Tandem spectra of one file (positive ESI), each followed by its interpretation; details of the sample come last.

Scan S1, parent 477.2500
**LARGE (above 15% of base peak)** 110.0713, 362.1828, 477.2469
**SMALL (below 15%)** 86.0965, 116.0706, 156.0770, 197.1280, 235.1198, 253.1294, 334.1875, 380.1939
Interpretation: Unknown. RT 1.8 min.

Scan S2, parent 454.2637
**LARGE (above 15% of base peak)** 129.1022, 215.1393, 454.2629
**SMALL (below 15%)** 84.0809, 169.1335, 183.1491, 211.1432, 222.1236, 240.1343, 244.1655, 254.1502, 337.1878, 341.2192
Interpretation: Ion C21H36N5O6+, likely [M+H]+ of C21H35N5O6; structure open. Likely class: Polypeptides. Confidence 0.96. RT 0.7 min.
Annotated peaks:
454.2629 = precursor
341.2192 = C16H29N4O4+
240.1343 = C11H18N3O3+
215.1393 = C10H19N2O3+
183.1491 = C10H19N2O+
169.1335 = C9H17N2O+
129.1022 = C6H13N2O+
84.0809 = C5H10N+
Candidates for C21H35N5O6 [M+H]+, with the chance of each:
CC(C)C(NC(=O)C1CCCN1C(=O)C(CCCCN)NC(=O)C1CCC(=O)N1)C(=O)O (in silico) 0.22
other 0.78

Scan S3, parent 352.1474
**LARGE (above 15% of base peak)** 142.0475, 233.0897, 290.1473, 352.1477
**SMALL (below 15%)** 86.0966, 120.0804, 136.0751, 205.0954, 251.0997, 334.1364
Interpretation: Ion C14H23N3NaO6+, likely [M+Na]+ of C14H23N3O6; structure open. Confidence 0.96. RT 0.8 min.
Annotated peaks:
352.1477 = precursor
334.1364 = C14H21N3NaO5+ loss of H2O
290.1473 = C13H21N3NaO3+ loss of CH2O3
251.0997 = C10H16N2NaO4+
233.0897 = C10H14N2NaO3+
205.0954 = C9H14N2NaO2+
142.0475 = C4H9NNaO3+
136.0751 = C8H10NO+
86.0966 = C5H12N+
Candidates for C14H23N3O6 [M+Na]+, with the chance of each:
CC(C)C(NC(=O)C1CCC(=O)N1)C(=O)NC(C(=O)O)C(C)O (in silico) 0.16
other 0.84

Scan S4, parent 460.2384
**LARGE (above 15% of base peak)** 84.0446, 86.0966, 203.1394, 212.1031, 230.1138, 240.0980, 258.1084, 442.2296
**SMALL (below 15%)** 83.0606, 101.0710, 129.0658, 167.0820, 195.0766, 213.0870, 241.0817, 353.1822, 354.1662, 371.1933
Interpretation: Ion C19H34N5O8+, likely [M+H]+ of C19H33N5O8; structure open. Likely class: Polypeptides. Confidence 0.99. RT 0.9 min.
Annotated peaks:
442.2296 = C19H32N5O7+ loss of H2O
371.1933 = C16H27N4O6+ loss of C3H7NO2
354.1662 = C16H24N3O6+
353.1822 = C16H25N4O5+
258.1084 = C10H16N3O5+
241.0817 = C10H13N2O5+
240.0980 = C10H14N3O4+
230.1138 = C9H16N3O4+
213.0870 = C9H13N2O4+
212.1031 = C9H14N3O3+
203.1394 = C9H19N2O3+
195.0766 = C9H11N2O3+
167.0820 = C8H11N2O2+
129.0658 = C5H9N2O2+
101.0710 = C4H9N2O+
86.0966 = C5H12N+
84.0446 = C4H6NO+
83.0606 = C4H7N2+

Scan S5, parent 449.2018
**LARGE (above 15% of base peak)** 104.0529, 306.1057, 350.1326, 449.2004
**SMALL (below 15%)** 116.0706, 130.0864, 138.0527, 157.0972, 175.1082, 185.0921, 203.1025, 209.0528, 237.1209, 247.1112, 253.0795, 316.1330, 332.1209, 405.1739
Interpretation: Ion C19H30N4NaO7+, likely [M+Na]+ of C19H30N4O7; structure open. Likely class: Polypeptides. Confidence 0.93. RT 1.6 min.
Annotated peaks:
449.2004 = precursor
405.1739 = C17H26N4NaO6+ loss of C2H4O
350.1326 = C14H21N3NaO6+ loss of C5H9NO
332.1209 = C14H19N3NaO5+
306.1057 = C12H17N3NaO5+
253.0795 = C9H14N2NaO5+
237.1209 = C10H18N2NaO3+
209.0528 = C7H10N2NaO4+
203.1025 = C8H15N2O4+
185.0921 = C8H13N2O3+
175.1082 = C7H15N2O3+
157.0972 = C7H13N2O2+
138.0527 = C5H9NNaO2+
130.0864 = C6H12NO2+
116.0706 = C5H10NO2+
Candidates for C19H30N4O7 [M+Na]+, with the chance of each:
CC(C)C(NC(=O)C1CCCN1C(=O)C(NC(=O)C1CCC(=O)N1)C(C)O)C(=O)O (in silico) 0.15
other 0.85

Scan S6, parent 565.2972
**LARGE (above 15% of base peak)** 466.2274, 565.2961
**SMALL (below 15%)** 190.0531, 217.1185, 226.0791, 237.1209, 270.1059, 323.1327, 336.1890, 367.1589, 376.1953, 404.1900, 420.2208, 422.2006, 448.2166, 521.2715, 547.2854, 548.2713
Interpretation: Ion C24H42N6NaO8+, likely [M+Na]+ of C24H42N6O8; structure open. Confidence 0.94. RT 1.8 min.
Annotated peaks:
565.2961 = precursor
548.2713 = C24H39N5NaO8+ loss of NH3
547.2854 = C24H40N6NaO7+ loss of H2O
448.2166 = C19H31N5NaO6+
422.2006 = C17H29N5NaO6+
420.2208 = C18H31N5NaO5+
404.1900 = C17H27N5NaO5+
270.1059 = C9H17N3NaO5+
237.1209 = C10H18N2NaO3+

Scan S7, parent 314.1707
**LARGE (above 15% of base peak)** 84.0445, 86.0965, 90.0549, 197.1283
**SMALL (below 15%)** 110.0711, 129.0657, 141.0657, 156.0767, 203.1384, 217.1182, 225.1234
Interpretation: The ion is C14H24N3O5+. Confidence 1.00. RT 1.8 min.
Annotated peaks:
225.1234 = C11H17N2O3+ loss of C3H7NO2
217.1182 = C9H17N2O4+ loss of C5H7NO
197.1283 = C10H17N2O2+
156.0767 = C6H10N3O2+
141.0657 = C6H9N2O2+
129.0657 = C5H9N2O2+
110.0711 = C5H8N3+
90.0549 = C3H8NO2+
86.0965 = C5H12N+
84.0445 = C4H6NO+

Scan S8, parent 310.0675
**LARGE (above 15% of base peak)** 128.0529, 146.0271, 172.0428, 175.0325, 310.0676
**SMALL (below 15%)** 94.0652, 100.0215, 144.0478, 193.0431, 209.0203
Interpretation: Ion C13H16N3O2S2+; neutral C13H15N3O2S2, RDBE 8; structure open. RT 1.9 min.
Annotated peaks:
310.0676 = precursor
193.0431 = C9H9N2OS+
175.0325 = C9H7N2S+
172.0428 = C7H10NO2S+
146.0271 = C5H8NO2S+
144.0478 = C6H10NOS+
128.0529 = C6H10NS+
100.0215 = C4H6NS+
94.0652 = C6H8N+

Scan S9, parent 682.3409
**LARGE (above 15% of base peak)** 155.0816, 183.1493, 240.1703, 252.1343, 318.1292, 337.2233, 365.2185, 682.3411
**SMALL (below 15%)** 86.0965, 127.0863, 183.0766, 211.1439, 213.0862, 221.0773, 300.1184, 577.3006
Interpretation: Ion C30H48N7O11+, likely [M+H]+ of C30H47N7O11; structure open. Confidence 0.98. RT 2.0 min.
Annotated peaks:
682.3411 = precursor
577.3006 = C27H41N6O8+
300.1184 = C12H18N3O6+
252.1343 = C12H18N3O3+
240.1703 = C12H22N3O2+
213.0862 = C9H13N2O4+
211.1439 = C11H19N2O2+
183.1493 = C10H19N2O+
183.0766 = C8H11N2O3+
155.0816 = C7H11N2O2+
127.0863 = C6H11N2O+
86.0965 = C5H12N+

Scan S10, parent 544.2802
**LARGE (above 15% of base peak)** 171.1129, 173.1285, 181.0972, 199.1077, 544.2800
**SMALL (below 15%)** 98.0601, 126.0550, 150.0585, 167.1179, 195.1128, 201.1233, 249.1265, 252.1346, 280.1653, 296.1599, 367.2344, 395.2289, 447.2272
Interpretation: Ion C24H42N5O7S+, likely [M+H]+ of C24H41N5O7S; structure open. Likely class: Polypeptides. Confidence 0.99. RT 2.0 min.
Annotated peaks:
544.2800 = precursor
447.2272 = C19H35N4O6S+ loss of C5H7NO
395.2289 = C19H31N4O5+
367.2344 = C18H31N4O4+
296.1599 = C14H22N3O4+
280.1653 = C14H22N3O3+
252.1346 = C12H18N3O3+
201.1233 = C9H17N2O3+
199.1077 = C9H15N2O3+
195.1128 = C10H15N2O2+
181.0972 = C9H13N2O2+
173.1285 = C8H17N2O2+
171.1129 = C8H15N2O2+
167.1179 = C9H15N2O+
150.0585 = C5H12NO2S+
126.0550 = C6H8NO2+
98.0601 = C5H8NO+
Candidates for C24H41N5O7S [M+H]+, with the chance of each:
CSCCC(NC(=O)C(NC(=O)C(NC(=O)C1CCCN1C(=O)C1CCCN1)C(C)O)C(C)C)C(=O)O (in silico) 0.22
other 0.78

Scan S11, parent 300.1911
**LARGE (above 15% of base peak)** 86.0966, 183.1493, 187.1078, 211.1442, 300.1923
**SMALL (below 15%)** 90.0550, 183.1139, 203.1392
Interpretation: Ion C14H26N3O4+, likely [M+H]+ of C14H25N3O4; structure open. Confidence 0.91. RT 0.8 min.
Annotated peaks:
300.1923 = precursor
211.1442 = C11H19N2O2+ loss of C3H7NO2
203.1392 = C9H19N2O3+ loss of C5H7NO
187.1078 = C8H15N2O3+
183.1493 = C10H19N2O+
90.0550 = C3H8NO2+
86.0966 = C5H12N+

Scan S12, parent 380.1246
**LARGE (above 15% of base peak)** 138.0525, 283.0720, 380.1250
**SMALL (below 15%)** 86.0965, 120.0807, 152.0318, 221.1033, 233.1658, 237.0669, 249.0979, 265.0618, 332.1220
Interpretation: Ion C15H23N3NaO5S+, likely [M+Na]+ of C15H23N3O5S; structure open. Confidence 0.99. RT 2.0 min.
Annotated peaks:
380.1250 = precursor
332.1220 = C14H19N3NaO5+ loss of CH4S
283.0720 = C10H16N2NaO4S+ loss of C5H7NO
265.0618 = C10H14N2NaO3S+
237.0669 = C9H14N2NaO2S+
233.1658 = C14H21N2O+
152.0318 = C5H7NNaO3+
138.0525 = C5H9NNaO2+
120.0807 = C8H10N+
86.0965 = C5H12N+
Candidates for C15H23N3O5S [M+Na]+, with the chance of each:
CSCCC(NC(=O)C1CCC(=O)N1)C(=O)N1CCCC1C(=O)O (in silico) 0.20
other 0.80

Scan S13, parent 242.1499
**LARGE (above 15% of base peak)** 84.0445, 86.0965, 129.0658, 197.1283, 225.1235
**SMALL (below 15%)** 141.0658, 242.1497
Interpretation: The ion is C11H20N3O3+. Confidence 1.00. RT 1.1 min.
Annotated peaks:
242.1497 = precursor
225.1235 = C11H17N2O3+ loss of NH3
197.1283 = C10H17N2O2+ loss of CH3NO
141.0658 = C6H9N2O2+
129.0658 = C5H9N2O2+
86.0965 = C5H12N+
84.0445 = C4H6NO+

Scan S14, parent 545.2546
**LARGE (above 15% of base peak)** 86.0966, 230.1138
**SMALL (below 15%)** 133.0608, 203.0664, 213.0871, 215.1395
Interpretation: The ion is C22H37N6O10+. Confidence 0.90. RT 1.2 min.
Annotated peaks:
230.1138 = C9H16N3O4+
213.0871 = C9H13N2O4+
133.0608 = C4H9N2O3+
86.0966 = C5H12N+

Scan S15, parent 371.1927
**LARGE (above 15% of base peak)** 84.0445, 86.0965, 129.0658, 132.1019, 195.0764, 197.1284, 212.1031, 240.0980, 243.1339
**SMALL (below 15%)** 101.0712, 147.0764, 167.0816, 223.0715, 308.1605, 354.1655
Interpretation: Ion C16H27N4O6+, likely [M+H]+ of C16H26N4O6; structure open. Confidence 0.82. RT 1.9 min.
Annotated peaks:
354.1655 = C16H24N3O6+ loss of NH3
308.1605 = C15H22N3O4+ loss of CH5NO2
243.1339 = C11H19N2O4+
240.0980 = C10H14N3O4+
223.0715 = C10H11N2O4+
212.1031 = C9H14N3O3+
197.1284 = C10H17N2O2+
195.0764 = C9H11N2O3+
167.0816 = C8H11N2O2+
147.0764 = C5H11N2O3+
132.1019 = C6H14NO2+
129.0658 = C5H9N2O2+
86.0965 = C5H12N+
84.0445 = C4H6NO+
Candidates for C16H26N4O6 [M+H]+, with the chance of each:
CC(C)CC(NC(=O)C(CCC(N)=O)NC(=O)C1CCC(=O)N1)C(=O)O (in silico) 0.09
CCC(C)C(NC(=O)C(CCC(N)=O)NC(=O)C1CCC(=O)N1)C(=O)O (in silico) 0.03
other 0.88

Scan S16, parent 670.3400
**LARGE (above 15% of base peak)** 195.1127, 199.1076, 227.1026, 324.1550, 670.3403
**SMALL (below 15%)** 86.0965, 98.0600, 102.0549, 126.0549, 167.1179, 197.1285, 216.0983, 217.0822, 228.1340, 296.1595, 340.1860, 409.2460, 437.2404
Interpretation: Ion C29H48N7O11+, likely [M+H]+ of C29H47N7O11; structure open. Likely class: Polypeptides. Confidence 0.95. RT 1.8 min.
Annotated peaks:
670.3403 = precursor
340.1860 = C16H26N3O5+
296.1595 = C14H22N3O4+
228.1340 = C10H18N3O3+
227.1026 = C10H15N2O4+
199.1076 = C9H15N2O3+
197.1285 = C10H17N2O2+
195.1127 = C10H15N2O2+
167.1179 = C9H15N2O+
126.0549 = C6H8NO2+
102.0549 = C4H8NO2+
98.0600 = C5H8NO+
86.0965 = C5H12N+

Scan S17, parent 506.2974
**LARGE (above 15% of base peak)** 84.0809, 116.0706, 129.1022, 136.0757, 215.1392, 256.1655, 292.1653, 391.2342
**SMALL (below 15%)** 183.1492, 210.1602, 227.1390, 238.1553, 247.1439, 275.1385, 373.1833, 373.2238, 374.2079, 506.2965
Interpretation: Ion C25H40N5O6+, likely [M+H]+ of C25H39N5O6; structure open. Confidence 1.00. RT 1.8 min.
Annotated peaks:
506.2965 = precursor
391.2342 = C20H31N4O4+
374.2079 = C20H28N3O4+
373.2238 = C20H29N4O3+
292.1653 = C15H22N3O3+
275.1385 = C15H19N2O3+
256.1655 = C12H22N3O3+
247.1439 = C14H19N2O2+
238.1553 = C12H20N3O2+
227.1390 = C11H19N2O3+
215.1392 = C10H19N2O3+
210.1602 = C11H20N3O+
183.1492 = C10H19N2O+
136.0757 = C8H10NO+
129.1022 = C6H13N2O+
116.0706 = C5H10NO2+
84.0809 = C5H10N+
Candidates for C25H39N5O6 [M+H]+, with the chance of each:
CC(C)C(NC(=O)C(CCCCN)NC(=O)C(N)Cc1ccc(O)cc1)C(=O)N1CCCC1C(=O)O (in silico) 0.22
other 0.78

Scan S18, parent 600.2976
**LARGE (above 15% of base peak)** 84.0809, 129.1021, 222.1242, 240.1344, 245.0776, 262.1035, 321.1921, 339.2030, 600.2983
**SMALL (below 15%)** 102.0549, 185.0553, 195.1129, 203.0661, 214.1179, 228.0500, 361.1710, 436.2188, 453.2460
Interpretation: Ion C25H42N7O10+, likely [M+H]+ of C25H41N7O10; structure open. Likely class: Peptidomimetics. Confidence 0.98. RT 0.6 min.
Annotated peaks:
600.2983 = precursor
361.1710 = C14H25N4O7+
240.1344 = C11H18N3O3+
228.0500 = C9H10NO6+
222.1242 = C11H16N3O2+
214.1179 = C9H16N3O3+
203.0661 = C7H11N2O5+
195.1129 = C10H15N2O2+
185.0553 = C7H9N2O4+
129.1021 = C6H13N2O+
102.0549 = C4H8NO2+
84.0809 = C5H10N+
Candidates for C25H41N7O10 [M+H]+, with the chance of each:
CC(C)C(NC(=O)C(CCCCN)NC(=O)C1CCC(=O)N1)C(=O)NC(CC(N)=O)C(=O)NC(CCC(=O)O)C(=O)O (in silico) 0.13
other 0.87

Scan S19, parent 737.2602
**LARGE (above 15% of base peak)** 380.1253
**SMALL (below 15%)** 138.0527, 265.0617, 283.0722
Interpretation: Ion C30H46N6NaO10S2+, likely [2M+Na]+ of C15H23N3O5S; structure open. This ion alone may not settle the call. Confidence 0.90. RT 2.0 min.
Annotated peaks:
138.0527 = C5H9NNaO2+

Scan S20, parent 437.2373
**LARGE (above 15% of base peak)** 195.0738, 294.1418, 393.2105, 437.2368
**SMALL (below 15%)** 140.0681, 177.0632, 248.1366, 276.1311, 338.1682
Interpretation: Ion C19H34N4NaO6+, likely [M+Na]+ of C19H34N4O6; structure open. Likely class: Polypeptides. Confidence 1.00. RT 1.7 min.
Annotated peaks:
437.2368 = precursor
393.2105 = C17H30N4NaO5+ loss of C2H4O
338.1682 = C14H25N3NaO5+ loss of C5H9NO
294.1418 = C12H21N3NaO4+
276.1311 = C12H19N3NaO3+
248.1366 = C11H19N3NaO2+
195.0738 = C7H12N2NaO3+
Candidates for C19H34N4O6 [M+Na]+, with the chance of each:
CC(C)C(NC(=O)C(NC(=O)C1CCCN1C(=O)C(N)C(C)O)C(C)C)C(=O)O (in silico) 0.12
CC(C)C(N)C(=O)N1CCCC1C(=O)NC(C(=O)NC(C(=O)O)C(C)C)C(C)O (in silico) 0.04
other 0.84

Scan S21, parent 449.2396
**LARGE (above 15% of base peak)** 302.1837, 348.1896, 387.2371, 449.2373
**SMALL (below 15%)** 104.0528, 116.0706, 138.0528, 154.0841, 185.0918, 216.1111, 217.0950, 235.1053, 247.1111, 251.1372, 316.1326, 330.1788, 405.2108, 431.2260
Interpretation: Ion C20H34N4NaO6+, likely [M+Na]+ of C20H34N4O6; structure open. Likely class: Polypeptides. Confidence 0.98. RT 1.4 min.
Annotated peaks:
449.2373 = precursor
431.2260 = C20H32N4NaO5+ loss of H2O
405.2108 = C18H30N4NaO5+ loss of C2H4O
387.2371 = C19H32N4NaO3+ loss of CH2O3
348.1896 = C16H27N3NaO4+
330.1788 = C16H25N3NaO3+
302.1837 = C15H25N3NaO2+
251.1372 = C11H20N2NaO3+
247.1111 = C18H15O+
235.1053 = C10H16N2NaO3+
217.0950 = C10H14N2NaO2+
216.1111 = C10H15N3NaO+
185.0918 = C8H13N2O3+
154.0841 = C6H13NNaO2+
138.0528 = C5H9NNaO2+
116.0706 = C5H10NO2+

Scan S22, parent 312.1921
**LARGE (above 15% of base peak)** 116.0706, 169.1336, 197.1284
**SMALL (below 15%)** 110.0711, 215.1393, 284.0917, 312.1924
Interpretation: Ion C15H26N3O4+, likely [M+H]+ of C15H25N3O4; structure open. Likely class: Carboxylic acids and derivatives. Confidence 0.99. RT 0.9 min.
Annotated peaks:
312.1924 = precursor
215.1393 = C10H19N2O3+ loss of C5H7NO
197.1284 = C10H17N2O2+
169.1336 = C9H17N2O+
116.0706 = C5H10NO2+
110.0711 = C5H8N3+
Candidates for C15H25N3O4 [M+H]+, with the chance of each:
Pro-Val-Pro, CC(C)C(NC(=O)C1CCCN1)C(=O)N1CCCC1C(=O)O 0.48
Val-pro-pro, CC(C)C(N)C(=O)N1CCCC1C(=O)N1CCCC1C(=O)O 0.11
other 0.41

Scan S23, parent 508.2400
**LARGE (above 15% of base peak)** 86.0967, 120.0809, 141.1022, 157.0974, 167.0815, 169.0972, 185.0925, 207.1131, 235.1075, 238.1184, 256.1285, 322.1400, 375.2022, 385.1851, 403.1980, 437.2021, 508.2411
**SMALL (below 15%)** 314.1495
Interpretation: Ion C23H34N5O8+, likely [M+H]+ of C23H33N5O8; structure open. Likely class: Polypeptides. Confidence 0.98. RT 1.5 min.
Annotated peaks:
508.2411 = precursor
437.2021 = C20H29N4O7+ loss of C3H5NO
403.1980 = C20H27N4O5+
322.1400 = C15H20N3O5+
314.1495 = C17H20N3O3+
256.1285 = C11H18N3O4+
238.1184 = C11H16N3O3+
235.1075 = C12H15N2O3+
207.1131 = C11H15N2O2+
185.0925 = C8H13N2O3+
169.0972 = C8H13N2O2+
167.0815 = C8H11N2O2+
157.0974 = C7H13N2O2+
141.1022 = C7H13N2O+
120.0809 = C8H10N+
86.0967 = C5H12N+
Candidates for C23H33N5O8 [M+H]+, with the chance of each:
CC(N)C(=O)N1CCCC1C(=O)NC(CO)C(=O)NC(Cc1ccccc1)C(=O)NC(CO)C(=O)O (in silico) 0.20
other 0.80

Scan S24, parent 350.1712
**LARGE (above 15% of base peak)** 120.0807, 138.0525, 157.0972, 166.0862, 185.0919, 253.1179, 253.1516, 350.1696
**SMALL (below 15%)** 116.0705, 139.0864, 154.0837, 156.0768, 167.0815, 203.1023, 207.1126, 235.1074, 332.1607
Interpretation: The ion is C17H24N3O5+. Confidence 1.00. RT 1.8 min.
Annotated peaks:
350.1696 = precursor
253.1179 = C12H17N2O4+ loss of C5H7NO
235.1074 = C12H15N2O3+
207.1126 = C11H15N2O2+
203.1023 = C8H15N2O4+
185.0919 = C8H13N2O3+
167.0815 = C8H11N2O2+
166.0862 = C9H12NO2+
157.0972 = C7H13N2O2+
156.0768 = C6H10N3O2+
120.0807 = C8H10N+

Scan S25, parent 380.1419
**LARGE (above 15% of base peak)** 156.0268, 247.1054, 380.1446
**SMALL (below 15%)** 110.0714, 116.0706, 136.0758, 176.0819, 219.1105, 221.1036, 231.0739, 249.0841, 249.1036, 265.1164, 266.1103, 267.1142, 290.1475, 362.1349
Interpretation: Ion C15H23N3NaO7+, likely [M+Na]+ of C15H23N3O7; structure open. Confidence 0.97. RT 1.6 min.
Annotated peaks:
380.1446 = precursor
290.1475 = C13H21N3NaO3+ loss of C2H2O4
265.1164 = C11H18N2NaO4+
249.0841 = C10H14N2NaO4+
247.1054 = C11H16N2NaO3+
231.0739 = C10H12N2NaO3+
221.1036 = C12H15NO3+•
219.1105 = C10H16N2NaO2+
176.0819 = C9H10N3O+
156.0268 = C4H7NNaO4+
116.0706 = C5H10NO2+
110.0714 = C5H8N3+

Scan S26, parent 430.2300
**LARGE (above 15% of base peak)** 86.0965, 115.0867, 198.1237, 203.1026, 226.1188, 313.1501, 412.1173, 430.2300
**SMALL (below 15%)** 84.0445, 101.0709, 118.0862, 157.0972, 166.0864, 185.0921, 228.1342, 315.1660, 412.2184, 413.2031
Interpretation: Ion C18H32N5O7+, likely [M+H]+ of C18H31N5O7; structure open. Confidence 0.96. RT 0.5 min.
Annotated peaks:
430.2300 = precursor
413.2031 = C18H29N4O7+ loss of NH3
412.2184 = C18H30N5O6+ loss of H2O
315.1660 = C13H23N4O5+
313.1501 = C13H21N4O5+
228.1342 = C10H18N3O3+
226.1188 = C10H16N3O3+
203.1026 = C8H15N2O4+
198.1237 = C9H16N3O2+
185.0921 = C8H13N2O3+
166.0864 = C9H12NO2+
157.0972 = C7H13N2O2+
118.0862 = C5H12NO2+
115.0867 = C5H11N2O+
101.0709 = C4H9N2O+
86.0965 = C5H12N+
84.0445 = C4H6NO+
Candidates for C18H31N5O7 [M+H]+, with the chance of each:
CC(C)C(NC(=O)C(CO)NC(=O)C(CCC(N)=O)NC(=O)C1CCCN1)C(=O)O (in silico) 0.18
other 0.82

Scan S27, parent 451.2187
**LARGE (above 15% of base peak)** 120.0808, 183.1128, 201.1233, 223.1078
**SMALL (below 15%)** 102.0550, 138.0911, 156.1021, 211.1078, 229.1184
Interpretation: The ion is C21H31N4O7+. Likely class: Polypeptides. Confidence 1.00. RT 1.9 min.
Annotated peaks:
229.1184 = C10H17N2O4+
223.1078 = C11H15N2O3+
211.1078 = C10H15N2O3+
201.1233 = C9H17N2O3+
183.1128 = C9H15N2O2+
120.0808 = C8H10N+
102.0550 = C4H8NO2+

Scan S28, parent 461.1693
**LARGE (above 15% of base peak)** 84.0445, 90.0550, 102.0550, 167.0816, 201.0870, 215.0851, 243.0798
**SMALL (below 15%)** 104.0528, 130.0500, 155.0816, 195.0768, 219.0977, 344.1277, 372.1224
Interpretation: Ion C18H29N4O8S+, likely [M+H]+ of C18H28N4O8S; structure open. Likely class: Polypeptides. Confidence 0.96. RT 1.7 min.
Annotated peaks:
372.1224 = C15H22N3O6S+ loss of C3H7NO2
219.0977 = C8H15N2O5+
201.0870 = C8H13N2O4+
167.0816 = C8H11N2O2+
155.0816 = C7H11N2O2+
104.0528 = C4H10NS+
102.0550 = C4H8NO2+
90.0550 = C3H8NO2+
84.0445 = C4H6NO+
Candidates, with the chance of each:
CSCCC(NC(=O)C1CCC(=O)N1)C(=O)NC(CCC(=O)O)C(=O)NC(C)C(=O)O as [M+H]+ (in silico) 0.17
CSCCC(NC(=O)C(N)CCC(=O)O)C(=O)NC(CCC(=O)O)C(=O)NC(C)C(=O)O as [M+H-H2O]+ (in silico) 0.03
other 0.80

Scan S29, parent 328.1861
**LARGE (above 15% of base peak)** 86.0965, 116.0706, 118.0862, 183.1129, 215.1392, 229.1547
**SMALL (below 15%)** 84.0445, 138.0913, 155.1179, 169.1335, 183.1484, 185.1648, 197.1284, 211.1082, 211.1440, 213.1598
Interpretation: Ion C15H26N3O5+, likely [M+H]+ of C15H25N3O5; structure open. Confidence 0.91. RT 1.9 min.
Annotated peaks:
229.1547 = C11H21N2O3+ loss of C4H5NO2
215.1392 = C10H19N2O3+
213.1598 = C11H21N2O2+
211.1440 = C11H19N2O2+
211.1082 = C10H15N2O3+
197.1284 = C10H17N2O2+
185.1648 = C10H21N2O+
183.1484 = C10H19N2O+
183.1129 = C9H15N2O2+
169.1335 = C9H17N2O+
155.1179 = C8H15N2O+
138.0913 = C8H12NO+
118.0862 = C5H12NO2+
116.0706 = C5H10NO2+
86.0965 = C5H12N+
84.0445 = C4H6NO+
Candidates, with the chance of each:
CC(C)C(NC(=O)C(NC(=O)C1CCC(=O)N1)C(C)C)C(=O)O as [M+H]+ (in silico) 0.19
Glu-Val-Val, CC(C)C(NC(=O)C(NC(=O)C(N)CCC(=O)O)C(C)C)C(=O)O as [M+H-H2O]+ 0.03
other 0.78

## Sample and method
Listed for the study as a whole: Pseudomonas, Bacillus
MS platform: Q Exactive
Run details: medium: LB; strain: 1606; time: 96 hours
Data set: Pseud Bac timecourse
